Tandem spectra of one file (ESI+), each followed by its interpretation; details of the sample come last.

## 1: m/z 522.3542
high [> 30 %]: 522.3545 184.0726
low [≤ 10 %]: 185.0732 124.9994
Ion formula C26H53NO7P+; adduct and structure open. Likely class: Glycerophospholipids. Estimated probability 1.00. Retention time: 456 s.
Peak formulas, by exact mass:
  522.3545 C26H53NO7P+ precursor
  184.0726 C5H15NO4P+
  124.9994 C2H6O4P+

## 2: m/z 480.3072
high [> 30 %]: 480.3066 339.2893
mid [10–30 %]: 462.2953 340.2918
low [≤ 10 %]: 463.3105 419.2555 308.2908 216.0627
Lipid: LPE 18:1 (C23H46NO7P, [M+H]+). Retention time: 460 s.
Peak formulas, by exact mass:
  480.3066 C23H47NO7P+ precursor
  462.2953 C23H45NO6P+ loss of H2O
  419.2555 C21H40O6P+ loss of C2H7NO
  339.2893 C21H39O3+
  216.0627 C5H15NO6P+

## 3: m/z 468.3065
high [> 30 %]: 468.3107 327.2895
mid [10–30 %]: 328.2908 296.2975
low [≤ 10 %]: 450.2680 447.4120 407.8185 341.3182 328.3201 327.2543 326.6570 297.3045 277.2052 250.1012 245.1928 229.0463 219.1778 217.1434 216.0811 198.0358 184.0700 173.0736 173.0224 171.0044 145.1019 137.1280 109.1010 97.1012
Formula only (level 4): ion C22H47NO7P+; adduct uncertain. Retention time: 466 s.
Peak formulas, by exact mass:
  468.3107 C22H47NO7P+ precursor
  328.3201 C20H42NO2+
  327.2895 C20H39O3+
  229.0463 C6H14O7P+
  217.1434 C11H21O4+
  171.0044 C3H8O6P+
  109.1010 C8H13+
  97.1012 C7H13+

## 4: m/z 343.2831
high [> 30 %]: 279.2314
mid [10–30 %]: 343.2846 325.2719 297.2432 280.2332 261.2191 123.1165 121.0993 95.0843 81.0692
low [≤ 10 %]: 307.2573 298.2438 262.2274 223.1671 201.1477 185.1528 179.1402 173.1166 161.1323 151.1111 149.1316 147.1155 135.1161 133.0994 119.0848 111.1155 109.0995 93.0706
Ion formula C20H39O4+; adduct and structure open. Likely class: Fatty Acyls. Estimated probability 1.00. Retention time: 471 s.
Peak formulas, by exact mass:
  343.2846 C20H39O4+ precursor
  325.2719 C20H37O3+ loss of H2O
  279.2314 C18H31O2+ loss of C2H8O2
  261.2191 C18H29O+ loss of C2H10O3
  201.1477 C11H21O3+
  185.1528 C11H21O2+
  173.1166 C9H17O3+
  161.1323 C12H17+
  151.1111 C10H15O+
  149.1316 C11H17+
  147.1155 C11H15+
  135.1161 C10H15+
  123.1165 C9H15+
  119.0848 C9H11+
  111.1155 C8H15+
  95.0843 C7H11+
  81.0692 C6H9+

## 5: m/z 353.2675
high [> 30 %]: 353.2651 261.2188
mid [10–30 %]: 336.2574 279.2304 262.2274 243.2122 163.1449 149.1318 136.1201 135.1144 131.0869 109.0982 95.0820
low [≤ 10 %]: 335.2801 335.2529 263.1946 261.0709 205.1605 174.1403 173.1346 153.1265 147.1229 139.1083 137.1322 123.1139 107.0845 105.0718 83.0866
Ion formula C21H37O4+; adduct and structure open. Estimated probability 1.00. Retention time: 506 s.
Peak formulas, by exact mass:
  353.2651 C21H37O4+ precursor
  279.2304 C18H31O2+ loss of C3H6O2
  262.2274 C18H30O+•
  261.2188 C18H29O+ loss of C3H8O3
  153.1265 C10H17O+
  149.1318 C11H17+
  137.1322 C10H17+
  107.0845 C8H11+

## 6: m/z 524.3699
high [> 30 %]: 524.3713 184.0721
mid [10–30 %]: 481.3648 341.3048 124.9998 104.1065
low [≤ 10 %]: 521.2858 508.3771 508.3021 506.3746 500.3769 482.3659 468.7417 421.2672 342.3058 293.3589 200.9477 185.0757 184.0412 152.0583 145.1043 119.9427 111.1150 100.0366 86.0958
Level 3: LPC 18:0 | C26H54NO7P | [M+H]+. Retention time: 508 s.
Peak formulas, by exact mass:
  524.3713 C26H55NO7P+ precursor
  481.3648 C25H54O6P+ loss of HNCO
  341.3048 C21H41O3+
  184.0721 C5H15NO4P+
  124.9998 C2H6O4P+
  104.1065 C5H14NO+
  86.0958 C5H12N+

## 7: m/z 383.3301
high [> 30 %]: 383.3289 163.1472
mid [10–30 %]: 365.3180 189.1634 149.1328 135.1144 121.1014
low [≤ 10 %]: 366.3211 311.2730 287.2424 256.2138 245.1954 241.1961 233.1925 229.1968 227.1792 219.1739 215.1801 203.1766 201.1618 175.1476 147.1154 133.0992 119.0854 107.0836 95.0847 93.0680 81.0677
Ion formula C27H43O+; adduct and structure open. Estimated probability 1.00. Retention time: 510 s.
Peak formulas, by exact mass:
  383.3289 C27H43O+ precursor
  365.3180 C27H41+ loss of H2O
  311.2730 C23H35+ loss of C4H8O
  227.1792 C17H23+
  219.1739 C15H23O+
  201.1618 C15H21+
  189.1634 C14H21+
  175.1476 C13H19+
  163.1472 C12H19+
  149.1328 C11H17+
  147.1154 C11H15+
  121.1014 C9H13+
  119.0854 C9H11+
  95.0847 C7H11+

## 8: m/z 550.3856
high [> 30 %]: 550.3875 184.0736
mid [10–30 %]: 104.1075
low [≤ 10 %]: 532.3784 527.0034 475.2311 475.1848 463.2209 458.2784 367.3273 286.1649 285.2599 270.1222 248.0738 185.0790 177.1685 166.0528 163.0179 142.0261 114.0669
lysophosphatidylcholine; LPC 20:1; C28H56NO7P; [M+H]+. Retention time: 515 s.
Peak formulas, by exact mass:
  550.3875 C28H57NO7P+ precursor
  142.0261 C2H9NO4P+

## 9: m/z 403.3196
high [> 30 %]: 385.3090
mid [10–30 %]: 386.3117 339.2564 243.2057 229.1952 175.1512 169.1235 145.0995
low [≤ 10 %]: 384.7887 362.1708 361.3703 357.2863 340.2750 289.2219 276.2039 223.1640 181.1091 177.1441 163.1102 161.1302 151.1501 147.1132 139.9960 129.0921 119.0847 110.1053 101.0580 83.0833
Ion formula C26H43O3+; adduct and structure open. Estimated probability 0.99. Retention time: 516 s.
Peak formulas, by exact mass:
  385.3090 C26H41O2+ loss of H2O
  229.1952 C17H25+
  163.1102 C11H15O+
  145.0995 C11H13+
  119.0847 C9H11+

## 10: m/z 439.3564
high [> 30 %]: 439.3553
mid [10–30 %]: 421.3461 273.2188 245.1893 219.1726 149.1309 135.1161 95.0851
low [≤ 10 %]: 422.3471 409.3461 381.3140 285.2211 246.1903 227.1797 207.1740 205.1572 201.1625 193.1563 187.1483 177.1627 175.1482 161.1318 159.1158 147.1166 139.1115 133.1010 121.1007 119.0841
Ion formula C30H47O2+; adduct and structure open. Estimated probability 1.00. Retention time: 527 s.
Peak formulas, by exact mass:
  439.3553 C30H47O2+ precursor
  421.3461 C30H45O+ loss of H2O
  409.3461 C29H45O+ loss of CH2O
  381.3140 C27H41O+ loss of C3H6O
  285.2211 C20H29O+
  273.2188 C19H29O+
  245.1893 C17H25O+
  219.1726 C15H23O+
  207.1740 C14H23O+
  205.1572 C14H21O+
  201.1625 C15H21+
  177.1627 C13H21+
  175.1482 C13H19+
  161.1318 C12H17+
  159.1158 C12H15+
  149.1309 C11H17+
  147.1166 C11H15+
  139.1115 C9H15O+
  135.1161 C10H15+
  133.1010 C10H13+
  121.1007 C9H13+
  119.0841 C9H11+
  95.0851 C7H11+

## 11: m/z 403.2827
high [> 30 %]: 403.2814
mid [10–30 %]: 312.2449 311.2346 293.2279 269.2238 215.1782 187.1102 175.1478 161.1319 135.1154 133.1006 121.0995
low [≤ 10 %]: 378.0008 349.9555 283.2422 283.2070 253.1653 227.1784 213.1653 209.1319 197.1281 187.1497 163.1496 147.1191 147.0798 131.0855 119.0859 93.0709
Ion formula C25H39O4+; adduct and structure open. Estimated probability 0.98. Retention time: 536 s.
Peak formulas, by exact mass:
  403.2814 C25H39O4+ precursor
  312.2449 C22H32O+•
  311.2346 C22H31O+ loss of C3H8O3
  283.2422 C21H31+
  269.2238 C20H29+
  227.1784 C17H23+
  215.1782 C16H23+
  209.1319 C16H17+
  187.1102 C13H15O+
  175.1478 C13H19+
  161.1319 C12H17+
  147.0798 C10H11O+
  135.1154 C10H15+
  133.1006 C10H13+
  131.0855 C10H11+
  119.0859 C9H11+

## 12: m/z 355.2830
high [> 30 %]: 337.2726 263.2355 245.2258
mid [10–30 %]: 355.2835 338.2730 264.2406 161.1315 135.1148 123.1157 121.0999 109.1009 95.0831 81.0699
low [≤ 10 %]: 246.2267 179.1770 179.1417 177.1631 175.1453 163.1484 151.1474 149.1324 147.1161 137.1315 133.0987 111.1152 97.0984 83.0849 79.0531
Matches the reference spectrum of MG 18:2: C21H38O4, ion [M+H]+. Double-bond position and branching are not determined. (monoacylglycerol). Retention time: 539 s.
Peak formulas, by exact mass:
  355.2835 C21H39O4+ precursor
  337.2726 C21H37O3+ loss of H2O
  263.2355 C18H31O+ loss of C3H8O3
  245.2258 C18H29+
  179.1417 C12H19O+
  177.1631 C13H21+
  161.1315 C12H17+
  151.1474 C11H19+
  149.1324 C11H17+
  147.1161 C11H15+
  137.1315 C10H17+
  123.1157 C9H15+
  121.0999 C9H13+
  109.1009 C8H13+
  83.0849 C6H11+
  81.0699 C6H9+
  79.0531 C6H7+

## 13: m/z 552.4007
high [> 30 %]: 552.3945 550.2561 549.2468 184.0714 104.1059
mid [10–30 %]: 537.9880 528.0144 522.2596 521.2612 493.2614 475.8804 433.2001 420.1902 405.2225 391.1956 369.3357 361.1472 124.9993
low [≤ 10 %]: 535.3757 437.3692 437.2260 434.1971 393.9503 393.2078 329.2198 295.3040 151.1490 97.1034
[M+H]+ of LPC 20:0, C28H58NO7P (rule-based lipid annotation). Retention time: 560 s.
Peak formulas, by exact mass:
  552.3945 C28H59NO7P+ precursor
  535.3757 C28H56O7P+ loss of NH3
  369.3357 C23H45O3+
  184.0714 C9H12O4+•
  124.9993 C2H6O4P+
  104.1059 C5H14NO+

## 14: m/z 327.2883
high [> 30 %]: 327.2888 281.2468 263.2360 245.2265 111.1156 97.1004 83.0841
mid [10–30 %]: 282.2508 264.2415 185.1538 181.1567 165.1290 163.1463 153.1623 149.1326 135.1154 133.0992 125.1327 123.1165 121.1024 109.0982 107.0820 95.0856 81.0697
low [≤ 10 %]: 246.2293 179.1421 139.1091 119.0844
Ion formula C20H39O3+; adduct and structure open. Likely class: Fatty Acyls. Estimated probability 0.94. Retention time: 575 s.
Peak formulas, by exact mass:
  327.2888 C20H39O3+ precursor
  281.2468 C18H33O2+ loss of C2H6O
  263.2360 C18H31O+ loss of C2H8O2
  245.2265 C18H29+ loss of C2H10O3
  179.1421 C12H19O+
  153.1623 C11H21+
  149.1326 C11H17+
  135.1154 C10H15+
  125.1327 C9H17+
  123.1165 C9H15+
  119.0844 C9H11+
  111.1156 C8H15+
  97.1004 C7H13+
  95.0856 C7H11+
  81.0697 C6H9+

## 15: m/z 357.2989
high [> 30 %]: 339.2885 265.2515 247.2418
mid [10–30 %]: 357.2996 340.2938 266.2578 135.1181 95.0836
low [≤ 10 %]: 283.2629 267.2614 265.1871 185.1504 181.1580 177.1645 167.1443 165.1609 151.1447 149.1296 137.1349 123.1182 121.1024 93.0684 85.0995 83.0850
C21H41O4+; most likely C21H40O4 as [M+H]+. No structure assigned. Likely class: Glycerolipids. Estimated probability 0.97. Retention time: 580 s.
Peak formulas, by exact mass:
  357.2996 C21H41O4+ precursor
  339.2885 C21H39O3+ loss of H2O
  283.2629 C18H35O2+ loss of C3H6O2
  265.2515 C18H33O+ loss of C3H8O3
  247.2418 C18H31+
  181.1580 C12H21O+
  83.0850 C6H11+

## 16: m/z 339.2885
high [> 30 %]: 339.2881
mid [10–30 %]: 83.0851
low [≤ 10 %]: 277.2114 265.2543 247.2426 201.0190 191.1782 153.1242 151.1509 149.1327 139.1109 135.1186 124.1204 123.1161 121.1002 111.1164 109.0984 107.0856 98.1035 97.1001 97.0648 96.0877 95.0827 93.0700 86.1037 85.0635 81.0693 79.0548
C21H39O3+; most likely C21H40O4 as [M+H-H2O]+. No structure assigned. Likely class: Glycerolipids. Estimated probability 0.94. Retention time: 581 s.
Peak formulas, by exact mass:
  339.2881 C21H39O3+ precursor
  191.1782 C14H23+
  149.1327 C11H17+
  139.1109 C9H15O+
  123.1161 C9H15+
  121.1002 C9H13+
  111.1164 C8H15+
  107.0856 C8H11+
  97.1001 C7H13+
  97.0648 C6H9O+
  93.0700 C7H9+
  85.0635 C5H9O+
  83.0851 C6H11+
  81.0693 C6H9+
  79.0548 C6H7+

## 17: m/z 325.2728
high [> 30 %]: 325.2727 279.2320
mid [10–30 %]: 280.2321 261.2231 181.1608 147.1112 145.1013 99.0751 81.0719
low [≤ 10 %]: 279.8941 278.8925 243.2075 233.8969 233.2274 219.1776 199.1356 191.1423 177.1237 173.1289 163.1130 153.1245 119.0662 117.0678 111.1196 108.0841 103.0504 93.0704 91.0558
Ion formula C20H37O3+; adduct and structure open. Estimated probability 0.95. Retention time: 614 s.
Peak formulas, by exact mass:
  325.2727 C20H37O3+ precursor
  279.2320 C18H31O2+ loss of C2H6O
  145.1013 C11H13+
  93.0704 C7H9+

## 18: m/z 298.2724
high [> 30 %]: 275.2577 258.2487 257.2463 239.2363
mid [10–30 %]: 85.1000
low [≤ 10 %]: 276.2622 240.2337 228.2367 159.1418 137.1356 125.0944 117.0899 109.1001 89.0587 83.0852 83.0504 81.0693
Ion formula C18H36NO2+; adduct and structure open. Estimated probability 0.95. Retention time: 618 s.
Peak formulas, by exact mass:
  257.2463 C16H33O2+ loss of C2H3N
  239.2363 C16H31O+ loss of C2H5NO
  85.1000 C6H13+
  83.0852 C6H11+
  81.0693 C6H9+

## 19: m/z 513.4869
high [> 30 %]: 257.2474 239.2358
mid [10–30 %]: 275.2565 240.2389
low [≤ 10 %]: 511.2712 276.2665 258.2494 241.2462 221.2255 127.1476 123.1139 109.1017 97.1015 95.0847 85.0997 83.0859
Ion formula C32H65O4+; adduct and structure open. Estimated probability 1.00. Retention time: 619 s.
Peak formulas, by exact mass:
  275.2565 C16H35O3+
  257.2474 C16H33O2+
  239.2358 C16H31O+
  221.2255 C16H29+
  109.1017 C8H13+
  97.1015 C7H13+
  95.0847 C7H11+
  83.0859 C6H11+

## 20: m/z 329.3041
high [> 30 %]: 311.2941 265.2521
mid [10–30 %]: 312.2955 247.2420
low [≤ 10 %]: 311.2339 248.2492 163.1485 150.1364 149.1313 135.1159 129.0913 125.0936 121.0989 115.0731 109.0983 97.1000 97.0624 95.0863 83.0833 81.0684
Ion formula C20H41O3+; adduct and structure open. Another ion of the same compound would help confirm this. Estimated probability 0.94. Retention time: 624 s.
Peak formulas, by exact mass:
  311.2941 C20H39O2+ loss of H2O
  265.2521 C18H33O+ loss of C2H8O2
  247.2420 C18H31+ loss of C2H10O3
  149.1313 C11H17+
  135.1159 C10H15+
  97.1000 C7H13+

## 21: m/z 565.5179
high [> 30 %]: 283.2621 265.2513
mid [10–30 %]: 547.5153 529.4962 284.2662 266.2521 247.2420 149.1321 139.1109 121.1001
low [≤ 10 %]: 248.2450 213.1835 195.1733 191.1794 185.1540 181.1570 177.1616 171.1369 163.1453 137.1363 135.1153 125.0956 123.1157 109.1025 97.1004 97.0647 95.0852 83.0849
Ion formula C36H69O4+; adduct and structure open. Likely class: Fatty Acyls. Estimated probability 1.00. Retention time: 630 s.
Peak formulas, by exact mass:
  529.4962 C36H65O2+ loss of 2 H2O
  283.2621 C18H35O2+
  265.2513 C18H33O+
  247.2420 C18H31+
  213.1835 C13H25O2+
  195.1733 C13H23O+
  191.1794 C14H23+
  181.1570 C12H21O+
  171.1369 C10H19O2+
  149.1321 C11H17+
  139.1109 C9H15O+
  135.1153 C10H15+
  125.0956 C8H13O+
  123.1157 C9H15+
  121.1001 C9H13+
  97.1004 C7H13+
  97.0647 C6H9O+
  95.0852 C7H11+
  83.0849 C6H11+

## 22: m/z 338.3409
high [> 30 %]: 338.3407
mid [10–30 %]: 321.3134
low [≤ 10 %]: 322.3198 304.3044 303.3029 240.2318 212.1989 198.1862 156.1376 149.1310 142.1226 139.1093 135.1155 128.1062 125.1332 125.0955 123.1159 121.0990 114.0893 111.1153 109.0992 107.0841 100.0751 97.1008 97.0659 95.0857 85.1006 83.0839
C22H44NO+; most likely C22H43NO as [M+H]+. No structure assigned. Likely class: Fatty Acyls. Estimated probability 0.97. Retention time: 690 s.
Peak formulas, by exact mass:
  338.3407 C22H44NO+ precursor
  321.3134 C22H41O+ loss of NH3
  303.3029 C22H39+ loss of H2O + NH3
  240.2318 C15H30NO+ loss of C7H14
  212.1989 C13H26NO+
  156.1376 C9H18NO+
  149.1310 C11H17+
  142.1226 C8H16NO+
  135.1155 C10H15+
  128.1062 C7H14NO+
  125.0955 C8H13O+
  123.1159 C9H15+
  111.1153 C8H15+
  107.0841 C8H11+
  100.0751 C5H10NO+
  97.1008 C7H13+
  95.0857 C7H11+
  85.1006 C6H13+

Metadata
Mass spectrometer: maXis
Run type: pooled QC
Data set: CalTech murine model autism study
Accession: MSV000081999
